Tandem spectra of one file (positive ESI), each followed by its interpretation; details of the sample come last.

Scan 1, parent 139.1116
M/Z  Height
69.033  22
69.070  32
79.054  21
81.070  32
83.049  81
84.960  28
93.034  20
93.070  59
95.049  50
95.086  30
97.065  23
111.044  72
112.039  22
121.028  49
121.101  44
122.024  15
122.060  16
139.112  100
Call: The ion is C9H15O+. Confidence 1.00. Retention 130 s.
Peaks: 69.033 C4H5O+ loss of C5H10 | 69.070 C5H9+ loss of C4H6O | 79.054 C6H7+ loss of C3H8O | 81.070 C6H9+ loss of C3H6O | 83.049 C5H7O+ loss of C4H8 | 93.070 C7H9+ loss of C2H6O | 95.049 C6H7O+ loss of C3H8 | 95.086 C7H11+ loss of C2H4O | 97.065 C6H9O+ loss of C3H6 | 121.101 C9H13+ loss of H2O | 139.112 C9H15O+ precursor

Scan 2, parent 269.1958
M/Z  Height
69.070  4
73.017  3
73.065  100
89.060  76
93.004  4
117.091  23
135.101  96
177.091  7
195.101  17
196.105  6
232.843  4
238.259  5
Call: The ion is C12H29O6+. Likely class: Organooxygen compounds. Confidence 1.00. Retention 135 s.
Peaks: 69.070 C5H9+ | 73.065 C4H9O+ | 89.060 C4H9O2+ | 117.091 C6H13O2+ | 135.101 C6H15O3+

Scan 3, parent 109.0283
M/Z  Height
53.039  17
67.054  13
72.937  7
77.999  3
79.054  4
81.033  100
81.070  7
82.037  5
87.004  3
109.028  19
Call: The ion is C6H5O2+. Confidence 1.00. Retention 138 s.
Peaks: 53.039 C4H5+ loss of C2O2 | 81.033 C5H5O+ loss of CO | 109.028 C6H5O2+ precursor
Possible structures (probability): 1,4-benzoquinone, O=C1C=CC(=O)C=C1 as [M+H]+: 27% | 5-Hydroxymethyl-2-furancarboxaldehyde, O=Cc1ccc(CO)o1 as [M+H-H2O]+: 10% | 1,2-Benzoquinone, O=C1C=CC=CC1=O as [M+H]+: 6% | none of these: 57%

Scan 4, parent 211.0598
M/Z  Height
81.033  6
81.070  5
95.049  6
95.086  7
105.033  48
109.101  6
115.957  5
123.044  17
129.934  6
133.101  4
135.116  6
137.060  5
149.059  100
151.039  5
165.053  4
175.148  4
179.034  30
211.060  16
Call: Ion C10H11O5+, likely [M+H]+ of C10H10O5; structure open. Confidence 0.96. Retention 144 s.
Peaks: 81.033 C5H5O+ | 81.070 C6H9+ | 95.049 C6H7O+ | 95.086 C7H11+ | 105.033 C7H5O+ | 123.044 C7H7O2+ loss of C3H4O3 | 137.060 C8H9O2+ loss of C2H2O3 | 149.059 C9H9O2+ loss of CH2O3 | 151.039 C8H7O3+ loss of C2H4O2 | 179.034 C9H7O4+ loss of CH4O | 211.060 C10H11O5+ precursor

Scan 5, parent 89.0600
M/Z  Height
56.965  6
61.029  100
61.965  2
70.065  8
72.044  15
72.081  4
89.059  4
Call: The ion is C4H9O2+. May be an in-source fragment. Confidence 0.98. Retention 161 s.
Peaks: 61.029 C2H5O2+ loss of C2H4 | 89.059 C4H9O2+ precursor

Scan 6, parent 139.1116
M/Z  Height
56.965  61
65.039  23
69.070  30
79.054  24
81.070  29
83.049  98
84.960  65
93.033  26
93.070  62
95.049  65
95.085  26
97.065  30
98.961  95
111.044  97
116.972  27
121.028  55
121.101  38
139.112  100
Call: The ion is C9H15O+. Confidence 0.98. Retention 186 s.
Peaks: 65.039 C5H5+ loss of C4H10O | 69.070 C5H9+ loss of C4H6O | 79.054 C6H7+ loss of C3H8O | 81.070 C6H9+ loss of C3H6O | 83.049 C5H7O+ loss of C4H8 | 93.070 C7H9+ loss of C2H6O | 95.049 C6H7O+ loss of C3H8 | 95.085 C7H11+ loss of C2H4O | 97.065 C6H9O+ loss of C3H6 | 121.101 C9H13+ loss of H2O | 139.112 C9H15O+ precursor

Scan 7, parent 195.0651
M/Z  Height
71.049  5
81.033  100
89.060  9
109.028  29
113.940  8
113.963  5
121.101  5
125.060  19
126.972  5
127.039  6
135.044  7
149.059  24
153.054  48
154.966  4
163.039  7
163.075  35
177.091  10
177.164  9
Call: Ion C10H11O4+, likely [M+H]+ of C10H10O4; structure open. Confidence 0.77. Retention 187 s.
Peaks: 71.049 C4H7O+ | 81.033 C5H5O+ | 109.028 C6H5O2+ loss of C4H6O2 | 125.060 C7H9O2+ loss of C3H2O2 | 127.039 C6H7O3+ loss of C4H4O | 135.044 C8H7O2+ loss of C2H4O2 | 149.059 C9H9O2+ loss of CH2O2 | 153.054 C8H9O3+ loss of C2H2O | 163.039 C9H7O3+ loss of CH4O

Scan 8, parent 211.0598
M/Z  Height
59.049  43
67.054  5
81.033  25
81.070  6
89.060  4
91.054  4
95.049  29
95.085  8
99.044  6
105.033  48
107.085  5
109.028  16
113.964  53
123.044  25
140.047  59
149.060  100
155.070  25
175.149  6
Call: Ion C10H11O5+, likely [M+H]+ of C10H10O5; structure open. Confidence 0.92. Retention 259 s.
Peaks: 59.049 C3H7O+ | 67.054 C5H7+ | 81.033 C5H5O+ | 81.070 C6H9+ | 91.054 C7H7+ | 95.049 C6H7O+ | 95.085 C7H11+ | 99.044 C5H7O2+ | 105.033 C7H5O+ | 109.028 C6H5O2+ | 123.044 C7H7O2+ loss of C3H4O3 | 149.060 C9H9O2+ loss of CH2O3 | 155.070 C8H11O3+ loss of C2O2
Possible structures for C10H10O5 [M+H]+ (probability): COc1cc(C=O)cc(OC)c1OC=O (in silico): 19% | 2-(4-hydroxy-3,5-dimethoxyphenyl)-2-oxoacetaldehyde, COc1cc(C(=O)C=O)cc(OC)c1O: 8% | none of these: 73%

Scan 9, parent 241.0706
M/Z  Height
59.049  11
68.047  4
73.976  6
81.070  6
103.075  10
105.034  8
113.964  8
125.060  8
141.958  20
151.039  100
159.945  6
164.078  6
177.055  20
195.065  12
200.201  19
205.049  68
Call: Ion C11H13O6+, likely [M+H]+ of C11H12O6; structure open. Confidence 0.94. Retention 374 s.
Peaks: 59.049 C3H7O+ | 81.070 C6H9+ | 105.034 C7H5O+ | 125.060 C7H9O2+ | 151.039 C8H7O3+ loss of C3H6O3 | 177.055 C10H9O3+ loss of CH2O2 + H2O | 195.065 C10H11O4+ loss of CH2O2 | 205.049 C11H9O4+ loss of 2 H2O

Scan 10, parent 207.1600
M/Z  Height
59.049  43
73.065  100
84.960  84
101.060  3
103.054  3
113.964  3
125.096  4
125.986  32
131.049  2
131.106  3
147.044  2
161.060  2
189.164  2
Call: Ion C10H23O4+, likely [M+H]+ of C10H22O4; structure open. Likely class: Organooxygen compounds. Confidence 0.92. Retention 442 s.
Peaks: 59.049 C3H7O+ | 73.065 C4H9O+
Possible structures for C10H22O4 [M+H]+ (probability): COCC(C)OCC(C)OCC(C)O: 31% | 2-[2-(2-methoxypropoxy)propoxy]propan-1-ol, COC(C)COC(C)COC(C)CO: 11% | 2-[1-(1-methoxypropan-2-yloxy)propan-2-yloxy]propan-1-ol, COCC(C)OCC(C)OC(C)CO: 4% | 1-[1-(2-methoxypropoxy)propan-2-yloxy]propan-2-ol, COC(C)COCC(C)OCC(C)O: 4% | none of these: 50%

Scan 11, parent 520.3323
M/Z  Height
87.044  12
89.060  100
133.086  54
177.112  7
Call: [M+NH4]+ of undecaethylene glycol (C22H46O12); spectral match. OCCOCCOCCOCCOCCOCCOCCOCCOCCOCCOCCO A positional isomer or stereoisomer could give the same spectrum. (Organooxygen compounds). Retention 453 s.
Peaks: 87.044 C4H7O2+ | 89.060 C4H9O2+ (piece *CCOCCO) | 133.086 C6H13O3+ (piece *CCOCCOCCO) | 177.112 C8H17O4+ (piece *CCOCCOCCOCCO)

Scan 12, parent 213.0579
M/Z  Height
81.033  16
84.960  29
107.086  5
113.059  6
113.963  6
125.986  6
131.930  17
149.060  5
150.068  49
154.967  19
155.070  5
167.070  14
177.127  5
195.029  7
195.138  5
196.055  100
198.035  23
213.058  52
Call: Ion C10H13O3S+, likely [M+H]+ of C10H12O3S; structure open. Confidence 0.93. Retention 457 s.
Peaks: 81.033 C5H5O+ | 107.086 C8H11+ | 113.059 C6H9O2+ loss of C4H4OS | 149.060 C9H9O2+ loss of CH4OS | 155.070 C8H11O3+ loss of C2H2S | 167.070 C9H11O3+ loss of CH2S | 213.058 C10H13O3S+ precursor
Possible structures for C10H12O3S [M+H]+ (probability): 2-methoxy-4-(2-methylsulfinylethenyl)phenol, COc1cc(C=CS(C)=O)ccc1O: 6% | COc1ccc(C=C[S+](C)[O-])cc1O (in silico): 5% | none of these: 89%

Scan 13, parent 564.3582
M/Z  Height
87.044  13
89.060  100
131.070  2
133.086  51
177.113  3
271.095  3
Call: C24H50O13, seen as [M+NH4]+; assigned to dodecaethylene glycol, OCCOCCOCCOCCOCCOCCOCCOCCOCCOCCOCCOCCO. Likely class: Organooxygen compounds. Confidence 0.96. Retention 467 s.
Peaks: 87.044 C4H7O2+ | 89.060 C4H9O2+ (piece *CCOCCO) | 133.086 C6H13O3+ (piece *CCOCCOCCO)
Possible structures for C24H50O13 [M+NH4]+ (probability): dodecaethylene glycol, OCCOCCOCCOCCOCCOCCOCCOCCOCCOCCOCCOCCO: 96% | none of these: 4%

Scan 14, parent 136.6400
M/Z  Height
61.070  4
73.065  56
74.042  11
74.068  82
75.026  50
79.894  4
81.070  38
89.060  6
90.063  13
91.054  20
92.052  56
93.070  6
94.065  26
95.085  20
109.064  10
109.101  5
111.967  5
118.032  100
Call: Unknown. Retention 474 s.

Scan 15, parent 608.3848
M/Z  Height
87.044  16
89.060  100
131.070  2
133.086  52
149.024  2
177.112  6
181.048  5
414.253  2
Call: C26H54O14, seen as [M+NH4]+; assigned to HO-PEG13-OH, OCCOCCOCCOCCOCCOCCOCCOCCOCCOCCOCCOCCOCCO. Likely class: Organooxygen compounds. Confidence 0.97. Retention 478 s.
Peaks: 87.044 C4H7O2+ | 89.060 C4H9O2+ (piece *CCOCCO) | 133.086 C6H13O3+ (piece *CCOCCOCCO) | 177.112 C8H17O4+ (piece *CCOCCOCCOCCO) | 181.048 C9H9O4+
Possible structures for C26H54O14 [M+NH4]+ (probability): HO-PEG13-OH, OCCOCCOCCOCCOCCOCCOCCOCCOCCOCCOCCOCCOCCO: 97% | none of these: 3%

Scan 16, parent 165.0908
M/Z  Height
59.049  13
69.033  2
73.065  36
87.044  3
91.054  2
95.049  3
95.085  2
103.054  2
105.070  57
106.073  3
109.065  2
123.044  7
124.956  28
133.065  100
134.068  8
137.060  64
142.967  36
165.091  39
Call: The ion is C10H13O2+. Confidence 1.00. Retention 480 s.
Peaks: 59.049 C3H7O+ | 73.065 C4H9O+ loss of C6H4O | 105.070 C8H9+ loss of C2H4O2 | 123.044 C7H7O2+ loss of C3H6 | 133.065 C9H9O+ loss of CH4O | 137.060 C8H9O2+ loss of C2H4 | 165.091 C10H13O2+ precursor

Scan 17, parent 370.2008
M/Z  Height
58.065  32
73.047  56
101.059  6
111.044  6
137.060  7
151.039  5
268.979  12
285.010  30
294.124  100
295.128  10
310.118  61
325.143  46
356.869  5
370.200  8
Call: The ion is C22H28NO4+. Likely class: 6,6a-secoaporphines. Confidence 1.00. Retention 485 s.
Peaks: 58.065 C3H8N+ | 101.059 C5H9O2+ | 111.044 C6H7O2+ | 137.060 C8H9O2+ | 151.039 C8H7O3+ | 325.143 C20H21O4+ loss of C2H7N | 370.200 C22H28NO4+ precursor
Possible structures (probability): COc1cc2ccc3c(CCN(C)C)cc(OC)c(OC)c3c2cc1OC as [M+H]+: 7% | N-Methylglaucine, COc1cc2c(cc1OC)-c1c(OC)c(OC)cc3c1C(C2)[N+](C)(C)CC3 as [M]+: 6% | O,O'-Dimethylmagnoflorine, COc1ccc2c(c1OC)-c1c(OC)c(OC)cc3c1C(C2)[N+](C)(C)CC3 as [M]+: 4% | none of these: 83%

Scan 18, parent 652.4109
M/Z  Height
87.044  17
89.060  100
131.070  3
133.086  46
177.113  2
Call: Formula C28H58O15, ion [M+NH4]+. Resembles HO-PEG14-OH (OCCOCCOCCOCCOCCOCCOCCOCCOCCOCCOCCOCCOCCOCCO) but not peak for peak; possibly an isomer. Retention 488 s.
Peaks: 87.044 C4H7O2+ | 89.060 C4H9O2+ | 131.070 C6H11O3+ | 133.086 C6H13O3+ | 177.113 C8H17O4+

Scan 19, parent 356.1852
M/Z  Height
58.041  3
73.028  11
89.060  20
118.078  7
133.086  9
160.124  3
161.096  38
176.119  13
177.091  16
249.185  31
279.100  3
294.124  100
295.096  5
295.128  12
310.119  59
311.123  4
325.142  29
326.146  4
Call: Level 3: C21H25NO4 | [M+H]+ | Glaucine or isomer | COc1cc2c(cc1OC)-c1c(OC)c(OC)cc3c1C(C2)N(C)CC3. Compound class: Alkaloids and derivatives > Aporphines. Retention 496 s.
Peaks: 279.100 C18H15O3+ loss of C3H11NO | 325.142 C20H21O4+ loss of CH5N

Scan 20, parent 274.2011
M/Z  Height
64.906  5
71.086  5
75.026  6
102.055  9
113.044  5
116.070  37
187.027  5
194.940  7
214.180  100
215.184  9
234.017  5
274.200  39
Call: Ion C14H28NO4+, likely [M+H]+ of C14H27NO4; structure open. Likely class: Carboxylic acids and derivatives. Confidence 0.95. Retention 499 s.
Peaks: 71.086 C5H11+ | 102.055 C4H8NO2+ | 116.070 C5H10NO2+ | 214.180 C12H24NO2+ loss of C2H4O2 | 274.200 C14H28NO4+ precursor
Possible structures for C14H27NO4 [M+H]+ (probability): 3-[2-carboxyethyl(octyl)amino]propanoic acid, CCCCCCCCN(CCC(=O)O)CCC(=O)O: 36% | 3-[2-carboxyethyl(2-ethylhexyl)amino]propanoic acid, CCCCC(CC)CN(CCC(=O)O)CCC(=O)O: 18% | none of these: 46%

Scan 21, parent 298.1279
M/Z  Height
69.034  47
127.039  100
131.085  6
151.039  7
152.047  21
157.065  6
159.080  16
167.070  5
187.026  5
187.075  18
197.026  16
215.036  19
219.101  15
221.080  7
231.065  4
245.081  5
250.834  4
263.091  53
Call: Ion C14H20NO6+, likely [M+NH4]+ of C14H16O6; structure open. Confidence 0.97. Retention 501 s.
Peaks: 69.034 C4H5O+ | 127.039 C6H7O3+ | 131.085 C10H11+ | 151.039 C8H7O3+ | 157.065 C11H9O+ | 159.080 C11H11O+ | 167.070 C9H11O3+ | 187.075 C12H11O2+ | 219.101 C13H15O3+ loss of CH5NO3 | 221.080 C12H13O4+ loss of C2H7NO2 | 231.065 C13H11O4+ loss of CH9NO2 | 245.081 C14H13O4+ loss of 2 H2O + NH3 | 263.091 C14H15O5+ loss of H2O + NH3

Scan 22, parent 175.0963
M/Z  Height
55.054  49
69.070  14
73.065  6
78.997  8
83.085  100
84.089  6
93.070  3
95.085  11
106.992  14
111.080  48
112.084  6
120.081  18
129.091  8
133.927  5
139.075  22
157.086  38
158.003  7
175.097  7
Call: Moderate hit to Suberic acid, O=C(O)CCCCCCC(=O)O; C8H14O4 as [M+H]+. The formula is firmer than the structure. Lipid shorthand: FA 8:1;O2. Belongs to Lipids and lipid-like molecules > Fatty Acyls. Retention 508 s.
Peaks: 55.054 C4H7+ | 69.070 C5H9+ | 83.085 C6H11+ loss of C2H4O4 | 93.070 C7H9+ loss of CH6O4 | 95.085 C7H11+ loss of CH4O4 | 111.080 C7H11O+ loss of CH2O2 + H2O | 129.091 C7H13O2+ loss of CH2O2 | 139.075 C8H11O2+ loss of 2 H2O | 157.086 C8H13O3+ loss of H2O | 175.097 C8H15O4+ precursor

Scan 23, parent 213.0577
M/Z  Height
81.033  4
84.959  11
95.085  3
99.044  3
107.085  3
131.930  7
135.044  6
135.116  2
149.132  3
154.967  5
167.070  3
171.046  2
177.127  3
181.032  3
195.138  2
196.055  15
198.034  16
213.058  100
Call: Ion C10H13O3S+, likely [M+H]+ of C10H12O3S; structure open. Confidence 0.92. Retention 509 s.
Peaks: 81.033 C5H5O+ | 95.085 C7H11+ | 99.044 C5H7O2+ | 107.085 C8H11+ | 135.044 C8H7O2+ loss of C2H6OS | 167.070 C9H11O3+ loss of CH2S | 171.046 C8H11O2S+ loss of C2H2O | 181.032 C9H9O2S+ loss of CH4O | 213.058 C10H13O3S+ precursor
Possible structures for C10H12O3S [M+H]+ (probability): 2-methoxy-4-(2-methylsulfinylethenyl)phenol, COc1cc(C=CS(C)=O)ccc1O: 6% | COc1ccc(C=C[S+](C)[O-])cc1O (in silico): 5% | none of these: 89%

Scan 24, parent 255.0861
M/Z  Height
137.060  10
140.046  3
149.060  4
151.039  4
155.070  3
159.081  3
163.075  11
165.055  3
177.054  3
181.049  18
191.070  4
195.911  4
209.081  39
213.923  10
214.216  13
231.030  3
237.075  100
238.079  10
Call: Ion C12H15O6+, likely [M+H]+ of C12H14O6; structure open. Confidence 0.96. Retention 510 s.
Peaks: 137.060 C8H9O2+ | 149.060 C9H9O2+ | 163.075 C10H11O2+ loss of C2H4O4 | 181.049 C9H9O4+ loss of C3H6O2 | 191.070 C11H11O3+ loss of CH2O2 + H2O | 209.081 C11H13O4+ loss of CH2O2 | 237.075 C12H13O5+ loss of H2O

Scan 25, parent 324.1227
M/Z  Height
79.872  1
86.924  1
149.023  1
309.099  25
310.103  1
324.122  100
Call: The ion is C19H18NO4+. Confidence 1.00. Retention 520 s.

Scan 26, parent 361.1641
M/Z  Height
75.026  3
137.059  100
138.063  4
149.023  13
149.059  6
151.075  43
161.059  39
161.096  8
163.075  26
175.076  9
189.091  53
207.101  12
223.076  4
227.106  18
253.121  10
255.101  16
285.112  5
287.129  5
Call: Ion C20H25O6+, likely [M+H]+ of C20H24O6; structure open. Confidence 0.90. Retention 520 s.
Peaks: 137.059 C8H9O2+ | 149.023 C8H5O3+ | 149.059 C9H9O2+ | 151.075 C9H11O2+ | 161.059 C10H9O2+ | 161.096 C11H13O+ | 163.075 C10H11O2+ | 175.076 C11H11O2+ | 189.091 C12H13O2+ | 207.101 C12H15O3+ | 227.106 C15H15O2+ | 253.121 C17H17O2+ | 255.101 C16H15O3+ | 285.112 C17H17O4+ loss of C3H8O2 | 287.129 C17H19O4+ loss of C3H6O2
Possible structures (probability): Dihydrodehydrodiconiferyl alcohol, COc1cc(C2Oc3c(OC)cc(CCCO)cc3C2CO)ccc1O as [M+H]+: 11% | COc1cc(C2Oc3c(OC)cc(C(O)C(C)O)cc3C2C)ccc1O as [M+H]+: 5% | 4,7,9,9'-Tetrahydroxy-3,3'-dimethoxy-8-O-4'-neolignan, COc1cc(C(O)C(CO)Oc2ccc(CCCO)cc2OC)ccc1O as [M+H-H2O]+: 3% | none of these: 81%

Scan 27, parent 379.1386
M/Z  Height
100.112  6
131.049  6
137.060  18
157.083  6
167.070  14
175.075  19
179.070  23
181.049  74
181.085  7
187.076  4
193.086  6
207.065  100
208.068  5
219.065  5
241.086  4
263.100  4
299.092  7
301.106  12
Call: Ion C19H23O8+, likely [M+H]+ of C19H22O8; structure open. Confidence 0.92. Retention 522 s.
Peaks: 131.049 C9H7O+ | 137.060 C8H9O2+ | 167.070 C9H11O3+ | 175.075 C11H11O2+ | 179.070 C10H11O3+ | 181.049 C9H9O4+ | 181.085 C10H13O3+ | 187.076 C12H11O2+ | 193.086 C11H13O3+ | 207.065 C11H11O4+ | 219.065 C12H11O4+ | 241.086 C15H13O3+ | 299.092 C17H15O5+ loss of C2H8O3 | 301.106 C17H17O5+ loss of C2H6O3
Possible structures for C19H22O8 [M+H]+ (probability): COc1cc(C(=O)C(CO)Oc2c(OC)cccc2OC)cc(OC)c1O: 10% | COc1cc(C(=O)C(CO)c2cc(OC)c(O)c(OC)c2)cc(OC)c1O: 9% | none of these: 81%

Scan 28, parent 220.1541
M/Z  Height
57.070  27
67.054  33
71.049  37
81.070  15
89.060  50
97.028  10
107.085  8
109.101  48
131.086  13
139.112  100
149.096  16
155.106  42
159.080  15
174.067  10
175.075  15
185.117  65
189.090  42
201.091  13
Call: Ion C10H22NO4+, likely [M+NH4]+ of C10H18O4; structure open. Confidence 0.98. Retention 530 s.
Peaks: 57.070 C4H9+ | 67.054 C5H7+ | 71.049 C4H7O+ | 81.070 C6H9+ | 89.060 C4H9O2+ | 97.028 C5H5O2+ | 107.085 C8H11+ | 109.101 C8H13+ | 131.086 C10H11+ loss of H11NO4 | 139.112 C9H15O+ loss of CH7NO3 | 149.096 C10H13O+ loss of H9NO3 | 155.106 C9H15O2+ loss of CH7NO2 | 185.117 C10H17O3+ loss of H2O + NH3

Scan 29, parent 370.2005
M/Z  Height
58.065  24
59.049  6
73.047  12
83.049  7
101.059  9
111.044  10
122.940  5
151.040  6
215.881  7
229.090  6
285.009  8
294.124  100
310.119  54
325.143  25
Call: The ion is C22H28NO4+. Likely class: 6,6a-secoaporphines. Confidence 1.00. Retention 531 s.
Peaks: 58.065 C3H8N+ | 59.049 C3H7O+ | 83.049 C5H7O+ | 101.059 C5H9O2+ | 111.044 C6H7O2+ | 151.040 C8H7O3+ | 325.143 C20H21O4+ loss of C2H7N
Possible structures (probability): COc1cc2ccc3c(CCN(C)C)cc(OC)c(OC)c3c2cc1OC as [M+H]+: 7% | N-Methylglaucine, COc1cc2c(cc1OC)-c1c(OC)c(OC)cc3c1C(C2)[N+](C)(C)CC3 as [M]+: 6% | O,O'-Dimethylmagnoflorine, COc1ccc2c(c1OC)-c1c(OC)c(OC)cc3c1C(C2)[N+](C)(C)CC3 as [M]+: 4% | none of these: 83%

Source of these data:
Listed for the study as a whole: Bacteria, Fungi
Mass spectrometer: Q Exactive Plus
Preparation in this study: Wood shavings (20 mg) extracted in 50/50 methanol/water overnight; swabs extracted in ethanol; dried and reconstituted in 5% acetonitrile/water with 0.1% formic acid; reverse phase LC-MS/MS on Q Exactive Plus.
Method: reverse phase LC-MS/MS, Q Exactive Plus
Extract: 50% methanol soak
Material: wood shavings extract
Data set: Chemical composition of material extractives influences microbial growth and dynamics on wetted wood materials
Keywords: metabolomics, built environment, wood
